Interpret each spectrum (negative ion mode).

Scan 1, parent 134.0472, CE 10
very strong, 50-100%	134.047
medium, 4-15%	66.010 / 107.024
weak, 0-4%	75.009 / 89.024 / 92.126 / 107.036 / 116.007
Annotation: Composition C5H4N5-; not identified further. Eluted at 4.7 min.
Peaks:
- 107.036 C4H3N4- (loss of HCN)
- 134.047 C5H4N5- (precursor)

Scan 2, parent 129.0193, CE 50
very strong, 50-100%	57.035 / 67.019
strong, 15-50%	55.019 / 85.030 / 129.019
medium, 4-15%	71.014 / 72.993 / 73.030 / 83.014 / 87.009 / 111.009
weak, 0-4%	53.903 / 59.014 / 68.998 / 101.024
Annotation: Composition C5H5O4-; not identified further. Eluted at 4.7 min.
Peaks:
- 55.019 C3H3O- (loss of C2H2O3)
- 57.035 C3H5O- (loss of C2O3)
- 67.019 C4H3O- (loss of CH2O3)
- 71.014 C3H3O2- (loss of C2H2O2)
- 72.993 C2HO3- (loss of C3H4O)
- 73.030 C3H5O2- (loss of C2O2)
- 83.014 C4H3O2- (loss of CH2O2)
- 85.030 C4H5O2- (loss of CO2)
- 87.009 C3H3O3- (loss of C2H2O)
- 111.009 C5H3O3- (loss of H2O)
- 129.019 C5H5O4- (precursor)

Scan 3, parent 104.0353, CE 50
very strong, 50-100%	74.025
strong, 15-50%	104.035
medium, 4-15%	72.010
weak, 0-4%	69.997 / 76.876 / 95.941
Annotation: C3H6NO3-; most likely C3H7NO3 as [M-H]-. No structure assigned. Eluted at 4.7 min.
Structure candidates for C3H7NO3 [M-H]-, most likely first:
- SERINE, NC(CO)C(=O)O (0.48)
- 2,3-dihydroxypropanamide, NC(=O)C(O)CO (0.06)
- something else (0.46)
Peaks:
- 72.010 C2H2NO2- (loss of CH4O)
- 74.025 C2H4NO2- (loss of CH2O)
- 104.035 C3H6NO3- (precursor)

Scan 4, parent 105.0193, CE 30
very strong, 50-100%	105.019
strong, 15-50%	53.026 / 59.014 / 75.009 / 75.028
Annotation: Composition C3H5O4-; not identified further. Class: Organooxygen compounds. Eluted at 4.7 min.
Peaks:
- 59.014 C2H3O2- (loss of CH2O2)
- 75.009 C2H3O3- (loss of CH2O)
- 105.019 C3H5O4- (precursor)

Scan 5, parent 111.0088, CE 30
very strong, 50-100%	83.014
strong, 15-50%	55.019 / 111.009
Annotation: C5H3O3-; most likely C5H4O3 as [M-H]-. No structure assigned. Eluted at 4.7 min.
Structure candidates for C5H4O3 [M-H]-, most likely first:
- 3-hydroxy-2H-pyran-2-one, O=c1occcc1O (0.13)
- 2-hydroxyfuran-3-carbaldehyde, O=Cc1ccoc1O (0.06)
- 5-hydroxyfuran-2-carbaldehyde, O=Cc1ccc(O)o1 (0.06)
- 3-hydroxyfuran-2-carbaldehyde, O=Cc1occc1O (0.04)
- 5-hydroxycyclopent-3-ene-1,2-dione, O=C1C=CC(O)C1=O (in silico) (0.04)
- something else (0.67)
Peaks:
- 55.019 C3H3O- (loss of C2O2)
- 83.014 C4H3O2- (loss of CO)
- 111.009 C5H3O3- (precursor)

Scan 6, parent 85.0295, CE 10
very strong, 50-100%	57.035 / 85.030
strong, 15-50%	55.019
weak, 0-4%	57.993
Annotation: C4H5O2-; most likely C4H6O2 as [M-H]-. No structure assigned. Eluted at 4.7 min.
Structure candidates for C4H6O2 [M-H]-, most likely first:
- Methacrylic acid, C=C(C)C(=O)O (0.33)
- Crotonic acid, CC=CC(=O)O (0.14)
- something else (0.53)
Peaks:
- 55.019 C3H3O- (loss of CH2O)
- 57.035 C3H5O- (loss of CO)
- 85.030 C4H5O2- (precursor)

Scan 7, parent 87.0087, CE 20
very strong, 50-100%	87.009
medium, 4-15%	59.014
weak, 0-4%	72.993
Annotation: C3H3O3-; most likely C3H4O3 as [M-H]-. No structure assigned. Eluted at 4.7 min.
Structure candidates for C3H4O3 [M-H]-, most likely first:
- Glycidic acid, O=C(O)C1CO1 (0.13)
- Pyruvic acid, CC(=O)C(=O)O (0.08)
- something else (0.79)
Peaks:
- 59.014 C2H3O2- (loss of CO)
- 72.993 C2HO3- (loss of CH2)
- 87.009 C3H3O3- (precursor)

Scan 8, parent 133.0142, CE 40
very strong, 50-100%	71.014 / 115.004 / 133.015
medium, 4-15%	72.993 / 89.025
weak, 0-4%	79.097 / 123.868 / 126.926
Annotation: Composition C4H5O5-; not identified further. Eluted at 4.7 min.
Peaks:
- 71.014 C3H3O2- (loss of CH2O3)
- 72.993 C2HO3- (loss of C2H4O2)
- 89.025 C3H5O3- (loss of CO2)
- 115.004 C4H3O4- (loss of H2O)
- 133.015 C4H5O5- (precursor)

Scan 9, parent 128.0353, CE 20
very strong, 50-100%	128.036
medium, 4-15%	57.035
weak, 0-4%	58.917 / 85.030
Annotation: Composition C5H6NO3-; not identified further. Eluted at 4.7 min.
Peaks:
- 57.035 C3H5O- (loss of C2HNO2)
- 85.030 C4H5O2- (loss of HNCO)
- 128.036 C5H6NO3- (precursor)

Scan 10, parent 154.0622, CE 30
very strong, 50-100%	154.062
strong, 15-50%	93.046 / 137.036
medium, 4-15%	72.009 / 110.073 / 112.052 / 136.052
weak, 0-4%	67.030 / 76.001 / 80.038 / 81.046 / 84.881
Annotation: histidine, C6H9N3O2, [M-H]-, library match (level 2). SMILES c1nc[nH]c1CC(N)C(=O)O. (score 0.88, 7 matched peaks). Eluted at 4.7 min.
Peaks:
- 72.009 C2H2NO2- (loss of C4H6N2)
- 80.038 C4H4N2-•
- 81.046 C4H5N2- (piece *Cc1cnc[nH]1)
- 93.046 C5H5N2- (loss of CH3NO2)
- 110.073 C5H8N3- (loss of CO2)
- 136.052 C6H6N3O- (loss of H2O)
- 137.036 C6H5N2O2- (loss of NH3)
- 154.062 C6H8N3O2- (precursor)

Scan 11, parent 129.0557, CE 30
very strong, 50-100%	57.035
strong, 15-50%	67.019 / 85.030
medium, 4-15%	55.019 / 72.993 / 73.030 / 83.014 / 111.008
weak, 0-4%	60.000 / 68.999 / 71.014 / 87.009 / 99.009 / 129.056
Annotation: Composition C6H9O3-; not identified further. Eluted at 4.7 min.
Peaks:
- 55.019 C3H3O- (loss of C3H6O2)
- 57.035 C3H5O- (loss of C3H4O2)
- 67.019 C4H3O- (loss of C2H6O2)
- 72.993 C2HO3- (loss of C4H8)
- 73.030 C3H5O2- (loss of C3H4O)
- 83.014 C4H3O2- (loss of C2H6O)
- 85.030 C4H5O2- (loss of C2H4O)
- 129.056 C6H9O3- (precursor)

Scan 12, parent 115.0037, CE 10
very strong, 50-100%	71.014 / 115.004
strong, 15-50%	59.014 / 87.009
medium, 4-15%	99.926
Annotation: C4H3O4-; most likely C4H4O4 as [M-H]-. No structure assigned. Eluted at 4.7 min.
Structure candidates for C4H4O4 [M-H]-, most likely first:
- Fumaric acid, O=C(O)C=CC(=O)O (0.31)
- 3-hydroxy-4-oxobut-2-enoic acid, O=CC(O)=CC(=O)O (0.11)
- something else (0.58)
Peaks:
- 59.014 C2H3O2- (loss of C2O2)
- 71.014 C3H3O2- (loss of CO2)
- 87.009 C3H3O3- (loss of CO)
- 115.004 C4H3O4- (precursor)

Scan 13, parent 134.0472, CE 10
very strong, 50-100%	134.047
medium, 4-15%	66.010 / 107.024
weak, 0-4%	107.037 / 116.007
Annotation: Composition C5H4N5-; not identified further. Eluted at 4.7 min.
Peaks:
- 107.037 C4H3N4- (loss of HCN)
- 134.047 C5H4N5- (precursor)

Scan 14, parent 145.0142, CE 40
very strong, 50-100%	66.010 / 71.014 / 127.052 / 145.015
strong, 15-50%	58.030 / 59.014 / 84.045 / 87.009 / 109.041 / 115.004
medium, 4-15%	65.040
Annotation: Composition C5H5O5-; not identified further. Eluted at 4.8 min.
Peaks:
- 59.014 C2H3O2- (loss of C3H2O3)
- 71.014 C3H3O2- (loss of C2H2O3)
- 87.009 C3H3O3- (loss of C2H2O2)
- 115.004 C4H3O4- (loss of CH2O)
- 145.015 C5H5O5- (precursor)

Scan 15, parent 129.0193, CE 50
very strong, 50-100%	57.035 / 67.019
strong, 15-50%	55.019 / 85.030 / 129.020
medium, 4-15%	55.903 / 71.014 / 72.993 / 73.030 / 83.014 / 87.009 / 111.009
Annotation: Composition C5H5O4-; not identified further. Eluted at 4.8 min.
Peaks:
- 55.019 C3H3O- (loss of C2H2O3)
- 57.035 C3H5O- (loss of C2O3)
- 67.019 C4H3O- (loss of CH2O3)
- 71.014 C3H3O2- (loss of C2H2O2)
- 72.993 C2HO3- (loss of C3H4O)
- 73.030 C3H5O2- (loss of C2O2)
- 83.014 C4H3O2- (loss of CH2O2)
- 85.030 C4H5O2- (loss of CO2)
- 87.009 C3H3O3- (loss of C2H2O)
- 111.009 C5H3O3- (loss of H2O)
- 129.020 C5H5O4- (precursor)

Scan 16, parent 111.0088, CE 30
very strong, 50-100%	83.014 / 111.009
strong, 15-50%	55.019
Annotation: C5H3O3-; most likely C5H4O3 as [M-H]-. No structure assigned. Eluted at 4.8 min.
Structure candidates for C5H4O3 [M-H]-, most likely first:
- 3-hydroxy-2H-pyran-2-one, O=c1occcc1O (0.13)
- 2-hydroxyfuran-3-carbaldehyde, O=Cc1ccoc1O (0.06)
- 5-hydroxyfuran-2-carbaldehyde, O=Cc1ccc(O)o1 (0.06)
- 3-hydroxyfuran-2-carbaldehyde, O=Cc1occc1O (0.04)
- 5-hydroxycyclopent-3-ene-1,2-dione, O=C1C=CC(O)C1=O (in silico) (0.04)
- something else (0.67)
Peaks:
- 55.019 C3H3O- (loss of C2O2)
- 83.014 C4H3O2- (loss of CO)
- 111.009 C5H3O3- (precursor)

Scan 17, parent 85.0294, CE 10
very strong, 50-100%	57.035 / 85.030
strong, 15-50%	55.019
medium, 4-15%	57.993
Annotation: C4H5O2-; most likely C4H6O2 as [M-H]-. No structure assigned. Eluted at 4.8 min.
Structure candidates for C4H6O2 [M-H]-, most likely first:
- Methacrylic acid, C=C(C)C(=O)O (0.33)
- Crotonic acid, CC=CC(=O)O (0.14)
- something else (0.53)
Peaks:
- 55.019 C3H3O- (loss of CH2O)
- 57.035 C3H5O- (loss of CO)
- 85.030 C4H5O2- (precursor)

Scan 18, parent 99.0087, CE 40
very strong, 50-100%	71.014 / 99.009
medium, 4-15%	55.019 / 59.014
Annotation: Composition C4H3O3-; not identified further. May be an in-source fragment. Eluted at 4.8 min.
Peaks:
- 55.019 C3H3O- (loss of CO2)
- 71.014 C3H3O2- (loss of CO)
- 99.009 C4H3O3- (precursor)

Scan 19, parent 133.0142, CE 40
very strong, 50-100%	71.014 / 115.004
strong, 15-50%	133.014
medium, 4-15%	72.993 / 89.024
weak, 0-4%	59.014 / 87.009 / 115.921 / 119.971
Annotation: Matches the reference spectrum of Malic acid. Formula C4H6O5, ion [M-H]-, structure O=C(O)CC(O)C(=O)O. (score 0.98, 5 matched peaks). Eluted at 4.8 min.
Peaks:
- 71.014 C3H3O2- (loss of CH2O3)
- 72.993 C2HO3- (loss of C2H4O2)
- 87.009 C3H3O3- (loss of CH2O2)
- 89.024 C3H5O3- (loss of CO2)
- 115.004 C4H3O4- (loss of H2O)
- 133.014 C4H5O5- (precursor)

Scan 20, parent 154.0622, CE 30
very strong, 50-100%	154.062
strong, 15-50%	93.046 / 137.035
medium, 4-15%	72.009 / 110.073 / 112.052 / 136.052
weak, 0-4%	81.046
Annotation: Neutral formula C6H9N3O2 ([M-H]-); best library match histidine, SMILES NC(Cc1cnc[nH]1)C(=O)O. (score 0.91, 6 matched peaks). Eluted at 4.8 min.
Peaks:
- 72.009 C2H2NO2- (loss of C4H6N2)
- 81.046 C4H5N2- (piece *Cc1cnc[nH]1)
- 93.046 C5H5N2- (loss of CH3NO2)
- 110.073 C5H8N3- (loss of CO2)
- 136.052 C6H6N3O- (loss of H2O)
- 137.035 C6H5N2O2- (loss of NH3)
- 154.062 C6H8N3O2- (precursor)

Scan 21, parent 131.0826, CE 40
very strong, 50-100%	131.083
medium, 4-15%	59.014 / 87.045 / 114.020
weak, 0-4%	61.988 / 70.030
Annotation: Composition C5H11N2O2-; not identified further. Eluted at 4.8 min.
Peaks:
- 59.014 C2H3O2- (loss of C3H8N2)
- 70.030 C3H4NO- (loss of C2H7NO)
- 87.045 C4H7O2- (loss of CH4N2)
- 131.083 C5H11N2O2- (precursor)

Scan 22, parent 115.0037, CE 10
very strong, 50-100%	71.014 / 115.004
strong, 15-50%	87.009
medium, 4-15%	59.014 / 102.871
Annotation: C4H3O4-; most likely C4H4O4 as [M-H]-. No structure assigned. Eluted at 4.8 min.
Structure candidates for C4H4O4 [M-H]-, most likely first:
- Fumaric acid, O=C(O)C=CC(=O)O (0.31)
- 3-hydroxy-4-oxobut-2-enoic acid, O=CC(O)=CC(=O)O (0.11)
- something else (0.58)
Peaks:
- 59.014 C2H3O2- (loss of C2O2)
- 71.014 C3H3O2- (loss of CO2)
- 87.009 C3H3O3- (loss of CO)
- 115.004 C4H3O4- (precursor)

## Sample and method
Mass spectrometer: Thermo Orbitrap Exploris 120
Sample: run type: pooled QC; material: Colon; chromatography: HILIC; Premier ZHILIC column (2.1 × 100 mm, 1.7 μm)
Title: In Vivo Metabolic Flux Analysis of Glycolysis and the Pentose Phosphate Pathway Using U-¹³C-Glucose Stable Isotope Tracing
